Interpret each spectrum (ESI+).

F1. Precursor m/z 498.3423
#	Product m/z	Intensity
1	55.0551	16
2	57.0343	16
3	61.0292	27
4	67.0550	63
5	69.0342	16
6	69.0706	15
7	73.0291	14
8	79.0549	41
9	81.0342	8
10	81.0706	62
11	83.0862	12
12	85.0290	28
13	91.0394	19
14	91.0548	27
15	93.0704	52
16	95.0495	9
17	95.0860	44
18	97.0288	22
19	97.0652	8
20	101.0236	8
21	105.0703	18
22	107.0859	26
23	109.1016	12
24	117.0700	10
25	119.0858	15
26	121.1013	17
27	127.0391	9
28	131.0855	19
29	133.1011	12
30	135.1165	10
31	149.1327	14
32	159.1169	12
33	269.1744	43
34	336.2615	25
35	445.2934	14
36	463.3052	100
Ion C27H48NO7+, likely [M+NH4]+ of C27H44O7; structure open. Estimated probability 0.96. Energy setting: 27.5.
Peak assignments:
- 55.0551 C4H7+
- 57.0343 C3H5O+
- 61.0292 C2H5O2+
- 67.0550 C5H7+
- 69.0342 C4H5O+
- 69.0706 C5H9+
- 73.0291 C3H5O2+
- 79.0549 C6H7+
- 81.0342 C5H5O+
- 81.0706 C6H9+
- 83.0862 C6H11+
- 85.0290 C4H5O2+
- 91.0394 C3H7O3+
- 91.0548 C7H7+
- 93.0704 C7H9+
- 95.0495 C6H7O+
- 95.0860 C7H11+
- 97.0288 C5H5O2+
- 97.0652 C6H9O+
- 101.0236 C4H5O3+
- 105.0703 C8H9+
- 107.0859 C8H11+
- 109.1016 C8H13+
- 117.0700 C9H9+
- 119.0858 C9H11+
- 121.1013 C9H13+
- 127.0391 C6H7O3+
- 131.0855 C10H11+
- 133.1011 C10H13+
- 135.1165 C10H15+
- 149.1327 C11H17+
- 159.1169 C12H15+
- 269.1744 C15H25O4+
- 463.3052 C27H43O6+ (loss of H2O + NH3)

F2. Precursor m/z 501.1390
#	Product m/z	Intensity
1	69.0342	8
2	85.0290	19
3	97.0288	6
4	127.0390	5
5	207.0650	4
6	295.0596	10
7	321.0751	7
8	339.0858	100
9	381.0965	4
Ion C25H25O11+, likely [M+H]+ of C25H24O11; structure open. Estimated probability 0.93. Energy setting: 27.5.
Peak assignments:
- 69.0342 C4H5O+
- 85.0290 C4H5O2+
- 97.0288 C5H5O2+
- 127.0390 C6H7O3+
- 207.0650 C11H11O4+
- 295.0596 C17H11O5+
- 321.0751 C19H13O5+
- 339.0858 C19H15O6+
- 381.0965 C21H17O7+

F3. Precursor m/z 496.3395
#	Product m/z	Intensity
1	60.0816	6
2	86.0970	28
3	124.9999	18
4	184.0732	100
lysophosphatidylcholine; LPC 16:0; C24H50NO7P; [M+H]+. The spectrum gives chain length, not branching or attachment site. Energy setting: 27.5.
Peak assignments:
- 60.0816 C3H10N+
- 86.0970 C5H12N+
- 124.9999 C2H6O4P+
- 184.0732 C5H15NO4P+

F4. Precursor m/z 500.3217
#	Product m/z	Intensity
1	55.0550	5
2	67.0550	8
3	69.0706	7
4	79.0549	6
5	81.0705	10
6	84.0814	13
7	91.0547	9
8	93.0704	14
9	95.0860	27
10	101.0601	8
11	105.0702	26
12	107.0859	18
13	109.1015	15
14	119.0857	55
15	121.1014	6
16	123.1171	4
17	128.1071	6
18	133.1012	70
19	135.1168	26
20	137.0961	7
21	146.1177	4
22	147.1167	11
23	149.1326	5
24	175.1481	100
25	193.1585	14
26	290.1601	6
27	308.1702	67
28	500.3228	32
Ion formula probably C26H46NO8+. Estimated probability 0.87. Energy setting: 27.5.
Peak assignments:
- 55.0550 C4H7+
- 67.0550 C5H7+
- 69.0706 C5H9+
- 79.0549 C6H7+
- 81.0705 C6H9+
- 84.0814 C5H10N+
- 91.0547 C7H7+
- 93.0704 C7H9+
- 95.0860 C7H11+
- 101.0601 C5H9O2+
- 105.0702 C8H9+
- 107.0859 C8H11+
- 109.1015 C8H13+
- 119.0857 C9H11+
- 121.1014 C9H13+
- 123.1171 C9H15+
- 128.1071 C7H14NO+
- 133.1012 C10H13+
- 135.1168 C10H15+
- 137.0961 C9H13O+
- 146.1177 C7H16NO2+
- 147.1167 C11H15+
- 149.1326 C11H17+
- 175.1481 C13H19+
- 193.1585 C13H21O+
- 290.1601 C13H24NO6+
- 308.1702 C13H26NO7+
- 500.3228 C26H46NO8+ (precursor)

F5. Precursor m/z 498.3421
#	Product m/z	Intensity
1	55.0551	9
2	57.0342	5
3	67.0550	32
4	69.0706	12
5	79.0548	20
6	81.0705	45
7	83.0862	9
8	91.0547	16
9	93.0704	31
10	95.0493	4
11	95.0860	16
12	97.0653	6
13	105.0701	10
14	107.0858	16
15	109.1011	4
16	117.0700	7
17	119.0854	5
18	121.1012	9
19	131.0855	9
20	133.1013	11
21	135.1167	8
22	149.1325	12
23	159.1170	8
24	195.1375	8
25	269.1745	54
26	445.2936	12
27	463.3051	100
Ion C27H48NO7+, likely [M+NH4]+ of C27H44O7; structure open. Estimated probability 0.99. Energy setting: 27.5.
Peak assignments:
- 55.0551 C4H7+
- 57.0342 C3H5O+
- 67.0550 C5H7+
- 69.0706 C5H9+
- 79.0548 C6H7+
- 81.0705 C6H9+
- 83.0862 C6H11+
- 91.0547 C7H7+
- 93.0704 C7H9+
- 95.0493 C6H7O+
- 95.0860 C7H11+
- 97.0653 C6H9O+
- 105.0701 C8H9+
- 107.0858 C8H11+
- 109.1011 C8H13+
- 117.0700 C9H9+
- 119.0854 C9H11+
- 121.1012 C9H13+
- 131.0855 C10H11+
- 133.1013 C10H13+
- 135.1167 C10H15+
- 149.1325 C11H17+
- 159.1170 C12H15+
- 195.1375 C12H19O2+
- 269.1745 C15H25O4+
- 445.2936 C27H41O5+ (loss of 2 H2O + NH3)
- 463.3051 C27H43O6+ (loss of H2O + NH3)

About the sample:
Study organism: Ormosia hosiei
MS platform: Q Exactive
Title: Reference metabolome of Ormosia hosiei, several tissues, redundant spectra removed
